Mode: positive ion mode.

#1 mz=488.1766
83.0498	14	C5H7O+
85.0291	6	C4H5O2+
97.0653	10	C6H9O+
101.0602	7	C5H9O2+
125.0599	49	C7H9O2+
139.0388	5	C7H7O3+
177.0183	10	C9H5O4+
181.0494	6	C9H9O4+
194.0209	8
209.0446	100	C10H9O5+
227.0912	8	C11H15O5+
251.0550	8	C12H11O6+
293.0654	5	C14H13O7+
329.0863	6	C14H17O9+
Interpretation: Likely formula C21H26O12 ([M+NH4]+, ion C21H30NO12+). Energy setting: 27.5.

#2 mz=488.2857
67.0549	21	C5H7+
69.0707	20	C5H9+
81.0706	100	C6H9+
85.0291	20	C4H5O2+
93.0704	56	C7H9+
95.0860	51	C7H11+
105.0186	21	C3H5O4+
107.0860	27	C8H11+
109.1016	44	C8H13+
121.1014	100	C9H13+
127.0392	17	C6H7O3+
135.1170	22	C10H15+
149.1325	53	C11H17+
205.1949	29	C15H25+
Interpretation: Likely formula C24H38O9 ([M+NH4]+, ion C24H42NO9+). Energy setting: 27.5.
Ranked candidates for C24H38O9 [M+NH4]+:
- CC(C)=CCCC(C)=CCCC(C)=CCOC1OC(COC(=O)CC(=O)O)C(O)C(O)C1O (in silico) 0.11
- C=CC(C)(CCC=C(C)CCC=C(C)C)OC1OC(COC(=O)CC(=O)O)C(O)C(O)C1O (in silico) 0.04
- none of these 0.85

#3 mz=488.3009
94.0656	16	C6H8N+
122.0602	22	C7H8NO+
123.0443	10	C7H7O2+
124.0397	10	C6H6NO2+
125.0600	9	C7H9O2+
137.0597	16	C8H9O2+
138.0551	12	C7H8NO2+
140.0707	14	C7H10NO2+
152.0706	15	C8H10NO2+
153.0544	10	C8H9O3+
168.0655	39	C8H10NO3+
456.2742	19	C27H38NO5+ (CH4O lost)
470.2896	23	C28H40NO5+ (H2O lost)
488.3005	100	C28H42NO6+ (precursor)
Interpretation: Composition C28H42NO6+; not identified further. Energy setting: 27.5.

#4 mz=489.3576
55.0551	13	C4H7+
67.0551	91	C5H7+
79.0549	27	C6H7+
81.0706	34	C6H9+
91.0548	20	C7H7+
93.0705	30	C7H9+
95.0860	23	C7H11+
105.0703	16	C8H9+
107.0859	16	C8H11+
109.1016	60	C8H13+
119.0859	19	C9H11+
121.1015	15	C9H13+
173.1177	15	C9H17O3+
489.3580	100	C30H49O5+ (precursor)
Interpretation: Composition C30H49O5+; not identified further. Energy setting: 27.5.

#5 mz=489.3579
69.0708	18	C5H9+
71.0704	16
77.0895	13
95.0858	25	C7H11+
123.0804	14	C8H11O+
165.1650	15
167.0708	100	C9H11O3+
205.0860	17	C12H13O3+
225.8197	13
429.3427	15
438.4874	15
450.2648	15
476.4360	17
Interpretation: Composition C30H49O5+; not identified further. Energy setting: 27.5.
Ranked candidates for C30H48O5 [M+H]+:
- CC1=CC(=O)C(C(=O)OC2CC(C)CCC2C(C)C)C(C)C1C(=O)OC1CC(C)CCC1C(C)C 0.10
- CCOC(=O)OC1CCC2(C)C(CCC3C2CCC2(C)C3CC3OC4(CCC(C)CO4)C(C)C32)C1 0.06
- COc1oc(C)c(C)c(=O)c1CC1C(C)CCC2C(C)(CCCC(C)C)C(OC(C)=O)CCC12C (in silico) 0.04
- none of these 0.80

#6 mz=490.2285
69.0343	3
85.0291	8	C4H5O2+
87.0083	4
127.0392	5	C6H7O3+
151.0753	100	C9H11O2+
175.0754	12	C11H11O2+
207.1380	55	C13H19O2+
217.0859	5	C13H13O3+
225.1485	11	C13H21O3+
231.1379	11	C15H19O2+
249.1485	10	C15H21O3+
273.1484	10
297.1480	3
315.1589	7	C19H23O4+
Interpretation: Likely formula C22H32O11 ([M+NH4]+, ion C22H36NO11+). Energy setting: 27.5.

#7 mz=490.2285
91.0548	4
121.0651	7	C8H9O+
139.0756	3
151.0754	100	C9H11O2+
207.1379	66	C13H19O2+
Interpretation: Likely formula C22H32O11 ([M+NH4]+, ion C22H36NO11+). Energy setting: 27.5.

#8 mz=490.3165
68.9978	5	C3HO2+
81.0706	8	C6H9+
121.0652	7	C8H9O+
123.0443	24	C7H7O2+
125.0599	55	C7H9O2+
137.0597	27	C8H9O2+
149.0597	98	C9H9O2+
153.0546	67	C8H9O3+
161.0603	5	C10H9O2+
163.0754	44	C10H11O2+
177.0910	8	C11H13O2+
179.0701	5	C10H11O3+
423.2535	8	C27H35O4+ (CH9NO2 lost)
441.2636	100	C27H37O5+ (CH7NO lost)
Interpretation: Likely formula C28H40O6 ([M+NH4]+, ion C28H44NO6+). Energy setting: 27.5.

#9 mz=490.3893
55.0551	3
67.0551	3
81.0705	2
95.0861	4
123.0807	6	C8H11O+
137.0597	3
151.0754	100	C9H11O2+
177.0911	11	C11H13O2+
191.1066	10	C12H15O2+
205.1225	3
219.1381	3
221.1539	3
317.2475	14	C21H33O2+
387.3256	32	C26H43O2+
Interpretation: Composition C30H52NO4+; not identified further. Energy setting: 27.5.

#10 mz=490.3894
67.0549	11	C5H7+
69.0704	17	C5H9+
81.0705	22	C6H9+
93.0705	9	C7H9+
95.0861	17	C7H11+
109.1015	10	C8H13+
123.1174	10	C9H15+
135.1179	11	C10H15+
151.0754	21	C9H11O2+
167.0704	56	C9H11O3+
189.0908	14	C12H13O2+
217.1212	12
427.3185	17
445.3301	100	C28H45O4+ (C2H7N lost)
Interpretation: Likely formula C30H48O4 ([M+NH4]+, ion C30H52NO4+). Energy setting: 27.5.

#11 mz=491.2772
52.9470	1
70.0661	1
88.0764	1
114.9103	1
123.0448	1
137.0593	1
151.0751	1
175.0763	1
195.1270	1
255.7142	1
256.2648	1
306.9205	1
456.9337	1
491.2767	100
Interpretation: Unassigned. Energy setting: 27.5.

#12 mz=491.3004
81.0705	15	C6H9+
93.0704	13	C7H9+
95.0861	15	C7H11+
107.0858	11	C8H11+
121.1014	9	C9H13+
181.0496	12	C9H9O4+
189.0909	17	C12H13O2+
195.0652	27	C10H11O4+
209.0808	13	C11H13O4+
223.0966	17	C12H15O4+
237.1118	14	C13H17O4+
249.1124	17	C14H17O4+
473.2897	100	C28H41O6+ (H2O lost)
491.3007	64	C28H43O7+ (precursor)
Interpretation: Composition C28H43O7+; not identified further. Energy setting: 27.5.

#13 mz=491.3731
81.0706	56	C6H9+
93.0704	44	C7H9+
95.0860	78	C7H11+
107.0860	67	C8H11+
109.1013	65	C8H13+
111.0806	48
119.0857	48	C9H11+
121.1015	62	C9H13+
125.0961	57
133.1013	79	C10H13+
135.1167	41	C10H15+
403.3199	56
473.3624	100	C30H49O4+ (H2O lost)
491.3722	41	C30H51O5+ (precursor)
Interpretation: Level 3: related to the [M+H-H2O]+ ion of Panaxatriol, CC1(C)CCCC(C)(C2CCC3(C)C2C(O)CC2C4(C)CCC(O)C(C)(C)C4C(O)CC23C)O1, with +O2 (+31.9898 Da). Ion formula C30H51O5+. The scaffold is a hypothesis. Energy setting: 27.5.

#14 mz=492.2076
71.0499	18	C4H7O+
91.0549	8	C7H7+
99.0445	58	C5H7O2+
105.0702	62	C8H9+
123.0807	8	C8H11O+
133.0647	8	C9H9O+
133.1012	47	C10H13+
161.0961	100	C11H13O+
163.1118	20	C11H15O+
179.1066	38	C11H15O2+
189.0910	18	C12H13O2+
207.1017	17	C12H15O3+
209.1540	15	C13H21O2+
281.1376	13	C15H21O5+
Interpretation: Likely formula C21H30O12 ([M+NH4]+, ion C21H34NO12+). Energy setting: 27.5.

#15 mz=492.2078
57.0343	7	C3H5O+
61.0293	3
69.0342	8	C4H5O+
73.0292	12	C3H5O2+
85.0290	15	C4H5O2+
95.0497	26	C6H7O+
97.0289	12	C5H5O2+
115.0393	7	C5H7O3+
127.0392	4	C6H7O3+
139.0389	62	C7H7O3+
145.0496	5	C6H9O4+
163.0751	21	C10H11O2+
181.0859	100	C10H13O3+
325.1280	4	C16H21O7+
Interpretation: Likely formula C21H30O12 ([M+NH4]+, ion C21H34NO12+). Likely class: Organooxygen compounds. Energy setting: 27.5.
Ranked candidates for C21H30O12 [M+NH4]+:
- C=CCc1cc(OC)c(O)c(OC2OC(COC3OCC(O)C(O)C3O)C(O)C(O)C2O)c1 0.05
- C=CCc1cc(O)c(OC2OC(COC3OCC(O)C(O)C3O)C(O)C(O)C2O)c(OC)c1 (in silico) 0.04
- C=CCc1cc(OC)c(OC2OC(COC3OCC(O)C(O)C3O)C(O)C(O)C2O)cc1O (in silico) 0.03
- none of these 0.88

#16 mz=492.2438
85.0290	32	C4H5O2+
95.0497	21	C6H7O+
97.0653	20	C6H9O+
105.0703	20	C8H9+
109.0651	43	C7H9O+
121.1014	22	C9H13+
127.0391	21	C6H7O3+
133.1012	63	C10H13+
147.1168	30	C11H15+
153.0910	19	C9H13O2+
173.1324	32	C13H17+
191.1431	55	C13H19O+
209.1536	100	C13H21O2+
227.1641	98	C13H23O3+
Interpretation: Likely formula C22H34O11 ([M+NH4]+, ion C22H38NO11+). Energy setting: 27.5.

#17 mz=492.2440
61.0292	2
69.0343	4	C4H5O+
85.0290	25	C4H5O2+
91.0548	4
97.0289	7	C5H5O2+
105.0702	19	C8H9+
109.0287	2
127.0391	6	C6H7O3+
133.1012	100	C10H13+
145.0495	10	C6H9O4+
163.0602	5	C6H11O5+
Interpretation: Likely formula C22H34O11 ([M+NH4]+, ion C22H38NO11+). Energy setting: 27.5.
Ranked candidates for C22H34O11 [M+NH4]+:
- CC(C)c1ccc(COC2OC(COC3OC(CO)C(O)C(O)C3O)C(O)C(O)C2O)cc1 (in silico) 0.10
- CC(C)c1ccc(COC2OC(CO)C(OC3OC(CO)C(O)C(O)C3O)C(O)C2O)cc1 (in silico) 0.03
- none of these 0.87

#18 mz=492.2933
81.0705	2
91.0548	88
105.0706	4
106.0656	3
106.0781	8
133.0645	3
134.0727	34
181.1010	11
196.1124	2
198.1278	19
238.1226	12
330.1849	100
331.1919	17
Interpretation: No annotation. Energy setting: 27.5.

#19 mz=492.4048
67.0550	16	C5H7+
69.0706	12	C5H9+
81.0705	17	C6H9+
93.0704	10	C7H9+
95.0861	34	C7H11+
107.0859	25	C8H11+
109.1016	36	C8H13+
121.1015	14	C9H13+
123.1172	10	C9H15+
125.0962	25	C8H13O+
171.1017	100	C9H15O3+
205.1948	9	C15H25+
457.3677	12	C30H49O3+ (H2O + NH3 lost)
475.3791	14	C30H51O4+ (NH3 lost)
Interpretation: Composition C30H54NO4+; not identified further. Energy setting: 27.5.

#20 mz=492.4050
67.0550	12	C5H7+
69.0708	10	C5H9+
81.0706	22	C6H9+
93.0703	9	C7H9+
95.0861	39	C7H11+
107.0859	27	C8H11+
109.1015	35	C8H13+
121.1014	19	C9H13+
123.1171	16	C9H15+
125.0962	22	C8H13O+
135.1170	10	C10H15+
171.1016	100	C9H15O3+
457.3669	28	C30H49O3+ (H2O + NH3 lost)
475.3795	21	C30H51O4+ (NH3 lost)
Interpretation: Composition C30H54NO4+; not identified further. Energy setting: 27.5.

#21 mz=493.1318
69.0340	2
81.0341	4	C5H5O+
85.0292	4	C4H5O2+
227.0529	3
245.0790	10	C12H14NaO4+
271.0423	8	C9H12NaO8+
287.1104	5	C11H20NaO7+
311.1098	11	C13H20NaO7+
329.1206	23	C13H22NaO8+
355.0998	38	C14H20NaO9+
373.1105	79	C14H22NaO10+
405.1527	5	C19H26NaO8+ (C2O4 lost)
449.1419	16	C20H26NaO10+ (CO2 lost)
493.1317	100	C21H26NaO12+ (precursor)
Interpretation: Likely formula C21H26O12 ([M+Na]+, ion C21H26NaO12+). Energy setting: 27.5.
Ranked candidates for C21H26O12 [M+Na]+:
- CC(=CCOC(=O)c1ccccc1O)COC1OC(COC(=O)CC(=O)O)C(O)C(O)C1O (in silico) 0.10
- none of these 0.90

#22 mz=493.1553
85.0290	30	C4H5O2+
151.0390	34	C8H7O3+
169.0496	29	C8H9O4+
181.0496	55	C9H9O4+
193.0497	100	C10H9O4+
207.0652	30	C11H11O4+
211.0601	86	C10H11O5+
235.0602	91	C12H11O5+
247.0602	76	C13H11O5+
259.0602	41	C14H11O5+
277.0704	35
295.0813	27	C14H15O7+
313.0921	27	C14H17O8+
331.0793	53
Interpretation: Likely formula C20H28O14 ([M+H]+, ion C20H29O14+). Energy setting: 27.5.
Ranked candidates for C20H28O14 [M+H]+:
- CC(=O)c1c(O)cc(O)c(C2OC(CO)C(O)C(O)C2O)c1OC1OC(CO)C(O)C(O)C1O (in silico) 0.05
- CC(=O)c1c(O)cc(OC2OC(CO)C(O)C(O)C2O)c(C2OC(CO)C(O)C(O)C2O)c1O (in silico) 0.04
- CC(=O)c1c(OC2OC(CO)C(O)C(O)C2O)cc(O)c(C2OC(CO)C(O)C(O)C2O)c1O 0.03
- none of these 0.88

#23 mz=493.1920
79.0549	12	C6H7+
105.0704	11	C8H9+
107.0495	22	C7H7O+
109.1016	30	C8H13+
133.1013	11	C10H13+
137.0961	51	C9H13O+
143.0856	14	C11H11+
147.0805	20	C10H11O+
161.0961	100	C11H13O+
165.0911	90	C10H13O2+
189.0910	11	C12H13O2+
207.1016	72	C12H15O3+
225.1121	26	C12H17O4+
331.0810	18
Interpretation: Composition C21H33O13+; not identified further. Energy setting: 27.5.

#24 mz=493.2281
57.0344	12	C3H5O+
71.0499	53	C4H7O+
75.0449	14	C3H7O2+
83.0499	21	C5H7O+
85.0291	100	C4H5O2+
93.0705	41	C7H9+
95.0496	8	C6H7O+
97.0291	8	C5H5O2+
111.0446	11	C6H7O2+
121.1015	35	C9H13+
129.0548	38	C6H9O3+
147.0653	22	C6H11O4+
167.1069	21	C10H15O2+
209.1174	14	C12H17O3+
Interpretation: Likely formula C22H36O12 ([M+H]+, ion C22H37O12+). Energy setting: 27.5.

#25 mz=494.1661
69.0344	10	C4H5O+
79.0550	9	C6H7+
81.0342	14	C5H5O+
85.0291	30	C4H5O2+
87.0084	13	C3H3O3+
91.0549	94	C7H7+
97.0290	31	C5H5O2+
105.0190	10	C3H5O4+
105.0339	76	C7H5O+
123.0443	10	C7H7O2+
127.0391	27	C6H7O3+
145.0496	18	C6H9O4+
159.0286	9	C6H7O5+
179.0704	100	C10H11O3+
Interpretation: Likely formula C23H24O11 ([M+NH4]+, ion C23H28NO11+). Energy setting: 27.5.

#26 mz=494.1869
57.0344	5	C3H5O+
61.0293	9	C2H5O2+
69.0343	17	C4H5O+
81.0342	7	C5H5O+
85.0291	100	C4H5O2+
91.0396	6	C3H7O3+
97.0290	25	C5H5O2+
99.0445	4
109.0288	9	C6H5O2+
121.0287	24	C7H5O2+
127.0392	27	C6H7O3+
145.0496	49	C6H9O4+
153.0547	31	C8H9O3+
163.0603	19	C6H11O5+
Interpretation: Likely formula C20H28O13 ([M+NH4]+, ion C20H32NO13+). Energy setting: 27.5.
Ranked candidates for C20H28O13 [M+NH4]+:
- COC(=O)c1ccc(OC2OC(CO)C(O)C(O)C2OC2OC(CO)C(O)C(O)C2O)cc1 0.09
- COC(=O)c1ccc(OC2OC(CO)C(OC3OC(CO)C(O)C(O)C3O)C(O)C2O)cc1 0.07
- COC(=O)c1ccccc1OC1OC(COC2OC(CO)C(O)C(O)C2O)C(O)C(O)C1O (in silico) 0.07
- COC(=O)c1ccccc1OC1OC(CO)C(O)C(O)C1OC1OC(CO)C(O)C(O)C1O 0.04
- COC(=O)c1ccccc1OC1OC(CO)C(OC2OC(CO)C(O)C(O)C2O)C(O)C1O 0.03
- none of these 0.70

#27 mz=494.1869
57.0344	5	C3H5O+
61.0293	8	C2H5O2+
69.0343	16	C4H5O+
81.0341	6	C5H5O+
85.0290	100	C4H5O2+
91.0396	5	C3H7O3+
97.0289	23	C5H5O2+
99.0444	4
109.0288	8	C6H5O2+
121.0287	21	C7H5O2+
127.0391	26	C6H7O3+
145.0495	51	C6H9O4+
153.0546	33	C8H9O3+
163.0602	23	C6H11O5+
Interpretation: Likely formula C20H28O13 ([M+NH4]+, ion C20H32NO13+). Energy setting: 27.5.
Ranked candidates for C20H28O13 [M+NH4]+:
- COC(=O)c1ccc(OC2OC(CO)C(O)C(O)C2OC2OC(CO)C(O)C(O)C2O)cc1 0.09
- COC(=O)c1ccc(OC2OC(CO)C(OC3OC(CO)C(O)C(O)C3O)C(O)C2O)cc1 0.07
- COC(=O)c1ccccc1OC1OC(COC2OC(CO)C(O)C(O)C2O)C(O)C(O)C1O (in silico) 0.07
- COC(=O)c1ccccc1OC1OC(CO)C(O)C(O)C1OC1OC(CO)C(O)C(O)C1O 0.04
- COC(=O)c1ccccc1OC1OC(CO)C(OC2OC(CO)C(O)C(O)C2O)C(O)C1O 0.03
- none of these 0.70

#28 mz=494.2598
61.0293	7	C2H5O2+
69.0342	17	C4H5O+
85.0290	100	C4H5O2+
91.0547	16	C7H7+
93.0704	81	C7H9+
97.0288	22	C5H5O2+
107.0859	42	C8H11+
109.0288	7	C6H5O2+
127.0391	25	C6H7O3+
135.1169	89	C10H15+
145.0496	49	C6H9O4+
147.0441	10	C9H7O2+
153.1279	12	C10H17O+
163.0602	20	C6H11O5+
Interpretation: Likely formula C22H36O11 ([M+NH4]+, ion C22H40NO11+). Likely class: Prenol lipids. Energy setting: 27.5.

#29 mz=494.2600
69.0343	46	C4H5O+
81.0340	31	C5H5O+
85.0291	100	C4H5O2+
87.0082	43	C3H3O3+
95.0861	44	C7H11+
97.0289	38	C5H5O2+
105.0188	41	C3H5O4+
109.0288	41	C6H5O2+
109.1017	34	C8H13+
127.0392	86	C6H7O3+
175.1481	71	C13H19+
193.1589	66	C13H21O+
211.1693	71	C13H23O2+
229.1797	46	C13H25O3+
Interpretation: Likely formula C22H36O11 ([M+NH4]+, ion C22H40NO11+). Energy setting: 27.5.

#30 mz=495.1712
91.0547	17	C7H7+
117.0702	16	C9H9+
119.0858	20	C9H11+
121.0651	19	C8H9O+
135.0804	33	C9H11O+
145.0648	18	C10H9O+
147.0805	31	C10H11O+
163.0754	100	C10H11O2+
165.0911	27	C10H13O2+
181.0859	44	C10H13O3+
191.0705	11	C11H11O3+
209.0810	13	C11H13O4+
227.0913	28	C11H15O5+
301.1281	94	C14H21O7+
Interpretation: Best ion formula, uncertain: C20H31O14+. Energy setting: 27.5.

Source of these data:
Study organism: Ardisia japonica
Acquired on: Q Exactive
Dataset: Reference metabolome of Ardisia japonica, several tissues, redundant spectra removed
